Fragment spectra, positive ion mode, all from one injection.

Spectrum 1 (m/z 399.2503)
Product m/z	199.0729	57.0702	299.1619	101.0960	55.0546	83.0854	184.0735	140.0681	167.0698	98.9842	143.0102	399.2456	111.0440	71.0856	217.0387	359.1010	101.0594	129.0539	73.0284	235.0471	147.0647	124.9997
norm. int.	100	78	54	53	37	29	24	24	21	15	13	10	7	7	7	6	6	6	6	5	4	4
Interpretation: Tri(butoxyethyl)phosphate, CCCCOCCOP(=O)(OCCOCCCC)OCCOCCCC or a close isomer (C18H39O7P, [M+H]+). Likely class: Organic phosphoric acids and derivatives. Retention 103 s.
Peaks:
  m/z 55.0546 C4H7+
  m/z 57.0702 C4H9+
  m/z 71.0856 C5H11+
  m/z 73.0284 C3H5O2+
  m/z 83.0854 C6H11+
  m/z 98.9842 H4O4P+
  m/z 101.0594 C5H9O2+
  m/z 101.0960 C6H13O+
  m/z 111.0440 C6H7O2+
  m/z 124.9997 C2H6O4P+
  m/z 129.0539 C6H9O3+
  m/z 143.0102 C2H8O5P+
  m/z 147.0647 C6H11O4+
  m/z 167.0698 C9H11O3+
  m/z 184.0735 C9H12O4+•
  m/z 199.0729 C6H16O5P+
  m/z 299.1619 C12H28O6P+
  m/z 399.2456 precursor
Possible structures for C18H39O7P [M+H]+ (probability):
  Tri(butoxyethyl)phosphate, CCCCOCCOP(=O)(OCCOCCCC)OCCOCCCC 47%
  other 53%

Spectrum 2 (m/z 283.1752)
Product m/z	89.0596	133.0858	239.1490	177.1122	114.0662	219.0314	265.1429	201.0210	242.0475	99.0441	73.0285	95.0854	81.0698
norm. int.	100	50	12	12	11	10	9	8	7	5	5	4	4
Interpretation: Formula C12H26O7, ion [M+H]+. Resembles Hexaethylene glycol (OCCOCCOCCOCCOCCOCCO) but not peak for peak; possibly an isomer. Belongs to Organic oxygen compounds > Organooxygen compounds. Retention 109 s.
Peaks:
  m/z 89.0596 C4H9O2+
  m/z 133.0858 C6H13O3+
  m/z 177.1122 C8H17O4+
  m/z 239.1490 C10H23O6+

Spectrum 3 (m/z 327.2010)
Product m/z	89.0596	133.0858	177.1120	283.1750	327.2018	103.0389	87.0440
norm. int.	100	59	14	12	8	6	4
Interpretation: The ion is C14H31O8+. Likely class: Organooxygen compounds. Retention 109 s.
Peaks:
  m/z 87.0440 C4H7O2+
  m/z 89.0596 C4H9O2+
  m/z 103.0389 C4H7O3+
  m/z 133.0858 C6H13O3+
  m/z 177.1120 C8H17O4+
  m/z 283.1750 C12H27O7+
  m/z 327.2018 precursor

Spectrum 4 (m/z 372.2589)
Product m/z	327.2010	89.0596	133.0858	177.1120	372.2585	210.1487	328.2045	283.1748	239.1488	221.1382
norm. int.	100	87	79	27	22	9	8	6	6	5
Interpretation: Likely formula C16H34O8 ([M+NH4]+, ion C16H38NO8+). Likely class: Organooxygen compounds. Retention 111 s.
Peaks:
  m/z 89.0596 C4H9O2+
  m/z 133.0858 C6H13O3+
  m/z 177.1120 C8H17O4+
  m/z 239.1488 C10H23O6+
  m/z 283.1748 C12H27O7+
  m/z 327.2010 C14H31O8+
  m/z 372.2585 precursor
Possible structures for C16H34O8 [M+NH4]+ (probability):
  CCOCCOCCOCCOCCOCCOCCOCCO 20%
  other 80%

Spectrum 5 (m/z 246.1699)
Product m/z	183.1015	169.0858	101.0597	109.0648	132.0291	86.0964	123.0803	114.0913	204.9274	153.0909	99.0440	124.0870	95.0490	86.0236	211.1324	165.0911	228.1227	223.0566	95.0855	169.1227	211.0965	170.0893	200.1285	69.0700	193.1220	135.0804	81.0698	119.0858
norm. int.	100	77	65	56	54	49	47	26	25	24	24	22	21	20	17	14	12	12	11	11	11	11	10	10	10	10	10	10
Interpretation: The ion is C12H24NO4+. Retention 111 s.
Peaks:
  m/z 69.0700 C5H9+
  m/z 81.0698 C6H9+
  m/z 95.0490 C6H7O+
  m/z 95.0855 C7H11+
  m/z 99.0440 C5H7O2+
  m/z 101.0597 C5H9O2+
  m/z 109.0648 C7H9O+
  m/z 119.0858 C9H11+
  m/z 123.0803 C8H11O+
  m/z 135.0804 C9H11O+
  m/z 153.0909 C9H13O2+
  m/z 165.0911 C10H13O2+
  m/z 169.0858 C9H13O3+
  m/z 169.1227 C10H17O2+
  m/z 183.1015 C10H15O3+
  m/z 193.1220 C12H17O2+
  m/z 200.1285 C10H18NO3+
  m/z 211.1324 C12H19O3+

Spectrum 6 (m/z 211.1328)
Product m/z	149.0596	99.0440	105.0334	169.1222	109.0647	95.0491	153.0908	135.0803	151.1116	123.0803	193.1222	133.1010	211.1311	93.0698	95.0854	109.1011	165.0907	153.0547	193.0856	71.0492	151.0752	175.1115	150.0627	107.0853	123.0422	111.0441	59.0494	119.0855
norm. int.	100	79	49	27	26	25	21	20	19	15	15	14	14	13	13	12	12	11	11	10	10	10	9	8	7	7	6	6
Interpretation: The ion is C12H19O3+. Retention 115 s.
Peaks:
  m/z 59.0494 C3H7O+
  m/z 71.0492 C4H7O+
  m/z 93.0698 C7H9+
  m/z 95.0491 C6H7O+
  m/z 95.0854 C7H11+
  m/z 99.0440 C5H7O2+
  m/z 105.0334 C7H5O+
  m/z 107.0853 C8H11+
  m/z 109.0647 C7H9O+
  m/z 109.1011 C8H13+
  m/z 111.0441 C6H7O2+
  m/z 119.0855 C9H11+
  m/z 123.0803 C8H11O+
  m/z 133.1010 C10H13+
  m/z 135.0803 C9H11O+
  m/z 149.0596 C9H9O2+
  m/z 151.0752 C9H11O2+
  m/z 151.1116 C10H15O+
  m/z 153.0547 C8H9O3+
  m/z 153.0908 C9H13O2+
  m/z 165.0907 C10H13O2+
  m/z 169.1222 C10H17O2+
  m/z 175.1115 C12H15O+
  m/z 193.1222 C12H17O2+
  m/z 211.1311 precursor

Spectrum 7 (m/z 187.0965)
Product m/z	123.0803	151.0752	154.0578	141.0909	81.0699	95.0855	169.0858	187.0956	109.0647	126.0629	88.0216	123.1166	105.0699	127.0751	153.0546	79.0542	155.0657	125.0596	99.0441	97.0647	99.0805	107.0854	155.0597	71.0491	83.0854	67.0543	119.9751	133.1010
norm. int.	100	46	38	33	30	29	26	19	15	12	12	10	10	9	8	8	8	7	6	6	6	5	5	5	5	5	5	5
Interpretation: Likely formula C9H14O4 ([M+H]+, ion C9H15O4+). Retention 116 s.
Peaks:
  m/z 67.0543 C5H7+
  m/z 71.0491 C4H7O+
  m/z 79.0542 C6H7+
  m/z 81.0699 C6H9+
  m/z 83.0854 C6H11+
  m/z 95.0855 C7H11+
  m/z 97.0647 C6H9O+
  m/z 99.0441 C5H7O2+
  m/z 99.0805 C6H11O+
  m/z 105.0699 C8H9+
  m/z 107.0854 C8H11+
  m/z 109.0647 C7H9O+
  m/z 123.0803 C8H11O+
  m/z 125.0596 C7H9O2+
  m/z 127.0751 C7H11O2+
  m/z 141.0909 C8H13O2+
  m/z 151.0752 C9H11O2+
  m/z 153.0546 C8H9O3+
  m/z 169.0858 C9H13O3+
  m/z 187.0956 precursor

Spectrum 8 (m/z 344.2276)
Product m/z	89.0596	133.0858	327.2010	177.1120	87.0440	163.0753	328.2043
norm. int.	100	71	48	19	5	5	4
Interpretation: Best structure, with high confidence: heptaethylene glycol, OCCOCCOCCOCCOCCOCCOCCO (C14H30O8, [M+NH4]+). Likely class: Organooxygen compounds. Retention 120 s.
Peaks:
  m/z 87.0440 C4H7O2+
  m/z 89.0596 C4H9O2+ from *CCOCCO
  m/z 133.0858 C6H13O3+ from *CCOCCOCCO
  m/z 163.0753 C10H11O2+
  m/z 177.1120 C8H17O4+ from *CCOCCOCCOCCO
  m/z 327.2010 C14H31O8+
Possible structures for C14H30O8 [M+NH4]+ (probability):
  heptaethylene glycol, OCCOCCOCCOCCOCCOCCOCCO 96%
  other 4%

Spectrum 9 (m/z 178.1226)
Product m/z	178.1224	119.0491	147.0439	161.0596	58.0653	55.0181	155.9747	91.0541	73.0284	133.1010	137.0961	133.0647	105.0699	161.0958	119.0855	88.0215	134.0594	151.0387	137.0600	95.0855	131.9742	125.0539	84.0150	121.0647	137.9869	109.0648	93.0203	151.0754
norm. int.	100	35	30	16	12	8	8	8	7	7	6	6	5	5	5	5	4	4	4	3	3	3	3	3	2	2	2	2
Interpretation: The ion is C11H16NO+. Retention 121 s.
Peaks:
  m/z 55.0181 C3H3O+
  m/z 58.0653 C3H8N+
  m/z 91.0541 C7H7+
  m/z 95.0855 C7H11+
  m/z 105.0699 C8H9+
  m/z 109.0648 C7H9O+
  m/z 119.0491 C8H7O+
  m/z 119.0855 C9H11+
  m/z 121.0647 C8H9O+
  m/z 133.0647 C9H9O+
  m/z 133.1010 C10H13+
  m/z 134.0594 C8H8NO+
  m/z 137.0961 C9H13O+
  m/z 161.0958 C11H13O+
  m/z 178.1224 precursor
Possible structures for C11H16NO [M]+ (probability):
  trimethyl(phenacyl)azanium, C[N+](C)(C)CC(=O)c1ccccc1 33%
  other 67%

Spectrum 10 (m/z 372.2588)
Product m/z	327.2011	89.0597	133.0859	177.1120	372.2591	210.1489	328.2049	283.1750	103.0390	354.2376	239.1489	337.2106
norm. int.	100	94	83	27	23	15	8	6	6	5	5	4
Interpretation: Likely formula C16H34O8 ([M+NH4]+, ion C16H38NO8+). Likely class: Organooxygen compounds. Retention 122 s.
Peaks:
  m/z 89.0597 C4H9O2+
  m/z 103.0390 C4H7O3+
  m/z 133.0859 C6H13O3+
  m/z 177.1120 C8H17O4+
  m/z 239.1489 C10H23O6+
  m/z 283.1750 C12H27O7+
  m/z 327.2011 C14H31O8+
  m/z 372.2591 precursor
Possible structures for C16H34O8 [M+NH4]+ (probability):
  CCOCCOCCOCCOCCOCCOCCOCCO 20%
  other 80%

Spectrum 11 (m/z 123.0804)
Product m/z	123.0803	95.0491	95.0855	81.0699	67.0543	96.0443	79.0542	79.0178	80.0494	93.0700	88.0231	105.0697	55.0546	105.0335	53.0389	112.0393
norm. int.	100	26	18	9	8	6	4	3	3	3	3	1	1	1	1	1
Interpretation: The ion is C8H11O+. Retention 123 s.
Peaks:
  m/z 53.0389 C4H5+
  m/z 55.0546 C4H7+
  m/z 67.0543 C5H7+
  m/z 79.0178 C5H3O+
  m/z 79.0542 C6H7+
  m/z 81.0699 C6H9+
  m/z 93.0700 C7H9+
  m/z 95.0491 C6H7O+
  m/z 95.0855 C7H11+
  m/z 105.0697 C8H9+
  m/z 123.0803 precursor

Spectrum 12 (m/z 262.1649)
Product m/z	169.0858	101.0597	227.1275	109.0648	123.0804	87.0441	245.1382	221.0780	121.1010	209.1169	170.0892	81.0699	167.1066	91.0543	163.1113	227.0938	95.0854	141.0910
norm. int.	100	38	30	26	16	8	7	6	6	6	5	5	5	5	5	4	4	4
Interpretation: Likely formula C12H20O5 ([M+NH4]+, ion C12H24NO5+). Retention 126 s.
Peaks:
  m/z 81.0699 C6H9+
  m/z 87.0441 C4H7O2+
  m/z 91.0543 C7H7+
  m/z 95.0854 C7H11+
  m/z 101.0597 C5H9O2+
  m/z 109.0648 C7H9O+
  m/z 121.1010 C9H13+
  m/z 123.0804 C8H11O+
  m/z 141.0910 C8H13O2+
  m/z 163.1113 C11H15O+
  m/z 167.1066 C10H15O2+
  m/z 169.0858 C9H13O3+
  m/z 209.1169 C12H17O3+
  m/z 227.1275 C12H19O4+
  m/z 245.1382 C12H21O5+

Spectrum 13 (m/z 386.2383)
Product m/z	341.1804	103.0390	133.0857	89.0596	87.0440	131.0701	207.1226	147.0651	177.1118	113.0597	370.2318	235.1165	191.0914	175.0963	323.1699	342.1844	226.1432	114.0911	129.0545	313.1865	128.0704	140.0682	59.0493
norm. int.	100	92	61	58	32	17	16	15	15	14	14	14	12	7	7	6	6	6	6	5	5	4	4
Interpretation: Likely formula C16H32O9 ([M+NH4]+, ion C16H36NO9+). Retention 126 s.
Peaks:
  m/z 59.0493 C3H7O+
  m/z 87.0440 C4H7O2+
  m/z 89.0596 C4H9O2+
  m/z 103.0390 C4H7O3+
  m/z 113.0597 C6H9O2+
  m/z 129.0545 C6H9O3+
  m/z 131.0701 C6H11O3+
  m/z 133.0857 C6H13O3+
  m/z 147.0651 C6H11O4+
  m/z 175.0963 C8H15O4+
  m/z 177.1118 C8H17O4+
  m/z 191.0914 C8H15O5+
  m/z 207.1226 C9H19O5+
  m/z 313.1865 C13H29O8+
  m/z 323.1699 C14H27O8+
  m/z 341.1804 C14H29O9+
Possible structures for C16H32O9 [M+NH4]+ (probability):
  CCOC(=O)COCCOCCOCCOCCOCCOCCO 14%
  other 86%

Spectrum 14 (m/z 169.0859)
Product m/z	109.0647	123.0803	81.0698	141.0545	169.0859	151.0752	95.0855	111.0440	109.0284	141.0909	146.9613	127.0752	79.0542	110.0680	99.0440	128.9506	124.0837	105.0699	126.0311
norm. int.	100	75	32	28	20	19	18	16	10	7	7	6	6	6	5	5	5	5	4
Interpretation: The ion is C9H13O3+. Retention 129 s.
Peaks:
  m/z 79.0542 C6H7+
  m/z 81.0698 C6H9+
  m/z 95.0855 C7H11+
  m/z 99.0440 C5H7O2+
  m/z 105.0699 C8H9+
  m/z 109.0284 C6H5O2+
  m/z 109.0647 C7H9O+
  m/z 111.0440 C6H7O2+
  m/z 123.0803 C8H11O+
  m/z 127.0752 C7H11O2+
  m/z 141.0545 C7H9O3+
  m/z 141.0909 C8H13O2+
  m/z 151.0752 C9H11O2+
  m/z 169.0859 precursor

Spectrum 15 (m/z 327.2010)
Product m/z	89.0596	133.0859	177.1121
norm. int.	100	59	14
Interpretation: The ion is C14H31O8+. Likely class: Organooxygen compounds. Retention 130 s.
Peaks:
  m/z 89.0596 C4H9O2+
  m/z 133.0859 C6H13O3+
  m/z 177.1121 C8H17O4+

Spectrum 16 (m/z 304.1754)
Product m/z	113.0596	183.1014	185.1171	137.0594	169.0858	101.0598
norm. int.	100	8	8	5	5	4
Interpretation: The ion is C14H26NO6+. Retention 130 s.
Peaks:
  m/z 101.0598 C5H9O2+
  m/z 113.0596 C6H9O2+
  m/z 137.0594 C8H9O2+
  m/z 169.0858 C9H13O3+
  m/z 183.1014 C10H15O3+
  m/z 185.1171 C10H17O3+

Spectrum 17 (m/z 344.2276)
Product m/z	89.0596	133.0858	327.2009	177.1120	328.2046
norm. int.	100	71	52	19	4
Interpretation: Best structure, with high confidence: heptaethylene glycol, OCCOCCOCCOCCOCCOCCOCCO (C14H30O8, [M+NH4]+). Likely class: Organooxygen compounds. Retention 131 s.
Peaks:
  m/z 89.0596 C4H9O2+ from *CCOCCO
  m/z 133.0858 C6H13O3+ from *CCOCCOCCO
  m/z 177.1120 C8H17O4+ from *CCOCCOCCOCCO
  m/z 327.2009 C14H31O8+
Possible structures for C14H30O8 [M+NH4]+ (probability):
  heptaethylene glycol, OCCOCCOCCOCCOCCOCCOCCO 96%
  other 4%

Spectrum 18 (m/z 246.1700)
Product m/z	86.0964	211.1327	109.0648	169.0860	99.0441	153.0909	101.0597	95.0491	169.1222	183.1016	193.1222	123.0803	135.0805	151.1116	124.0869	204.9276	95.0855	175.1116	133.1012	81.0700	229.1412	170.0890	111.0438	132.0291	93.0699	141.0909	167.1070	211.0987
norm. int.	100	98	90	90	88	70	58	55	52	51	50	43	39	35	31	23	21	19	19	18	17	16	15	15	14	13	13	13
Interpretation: The ion is C12H24NO4+. Retention 136 s.
Peaks:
  m/z 81.0700 C6H9+
  m/z 93.0699 C7H9+
  m/z 95.0491 C6H7O+
  m/z 95.0855 C7H11+
  m/z 99.0441 C5H7O2+
  m/z 101.0597 C5H9O2+
  m/z 109.0648 C7H9O+
  m/z 111.0438 C6H7O2+
  m/z 123.0803 C8H11O+
  m/z 133.1012 C10H13+
  m/z 135.0805 C9H11O+
  m/z 141.0909 C8H13O2+
  m/z 151.1116 C10H15O+
  m/z 153.0909 C9H13O2+
  m/z 167.1070 C10H15O2+
  m/z 169.0860 C9H13O3+
  m/z 169.1222 C10H17O2+
  m/z 175.1116 C12H15O+
  m/z 183.1016 C10H15O3+
  m/z 193.1222 C12H17O2+
  m/z 211.1327 C12H19O3+

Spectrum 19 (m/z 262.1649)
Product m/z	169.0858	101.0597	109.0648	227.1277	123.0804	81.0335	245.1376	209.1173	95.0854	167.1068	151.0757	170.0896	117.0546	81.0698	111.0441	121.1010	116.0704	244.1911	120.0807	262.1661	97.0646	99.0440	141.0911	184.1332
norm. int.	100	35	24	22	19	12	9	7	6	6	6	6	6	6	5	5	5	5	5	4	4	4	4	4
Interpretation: Likely formula C12H20O5 ([M+NH4]+, ion C12H24NO5+). Retention 137 s.
Peaks:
  m/z 81.0335 C5H5O+
  m/z 81.0698 C6H9+
  m/z 95.0854 C7H11+
  m/z 97.0646 C6H9O+
  m/z 99.0440 C5H7O2+
  m/z 101.0597 C5H9O2+
  m/z 109.0648 C7H9O+
  m/z 111.0441 C6H7O2+
  m/z 117.0546 C5H9O3+
  m/z 121.1010 C9H13+
  m/z 123.0804 C8H11O+
  m/z 141.0911 C8H13O2+
  m/z 151.0757 C9H11O2+
  m/z 167.1068 C10H15O2+
  m/z 169.0858 C9H13O3+
  m/z 184.1332 C10H18NO2+
  m/z 209.1173 C12H17O3+
  m/z 227.1277 C12H19O4+
  m/z 245.1376 C12H21O5+
  m/z 262.1661 precursor

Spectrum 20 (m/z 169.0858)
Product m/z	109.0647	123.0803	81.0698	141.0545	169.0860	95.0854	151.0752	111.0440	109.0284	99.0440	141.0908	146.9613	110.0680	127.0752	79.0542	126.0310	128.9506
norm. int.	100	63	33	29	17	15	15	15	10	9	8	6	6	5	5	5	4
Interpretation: The ion is C9H13O3+. Retention 139 s.
Peaks:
  m/z 79.0542 C6H7+
  m/z 81.0698 C6H9+
  m/z 95.0854 C7H11+
  m/z 99.0440 C5H7O2+
  m/z 109.0284 C6H5O2+
  m/z 109.0647 C7H9O+
  m/z 111.0440 C6H7O2+
  m/z 123.0803 C8H11O+
  m/z 127.0752 C7H11O2+
  m/z 141.0545 C7H9O3+
  m/z 141.0908 C8H13O2+
  m/z 151.0752 C9H11O2+
  m/z 169.0860 precursor

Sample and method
Source given for the study: built environment
Mass spectrometer: Q Exactive
Preparation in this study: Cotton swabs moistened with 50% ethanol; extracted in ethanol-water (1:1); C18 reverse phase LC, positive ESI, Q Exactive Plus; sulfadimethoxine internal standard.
Setting: research building
Surface location: floor_office
Material: cloth surface swab
Extract: 50% ethanol
Method: C18 positive ESI Q Exactive Plus
Project: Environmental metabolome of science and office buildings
Tags: built environment
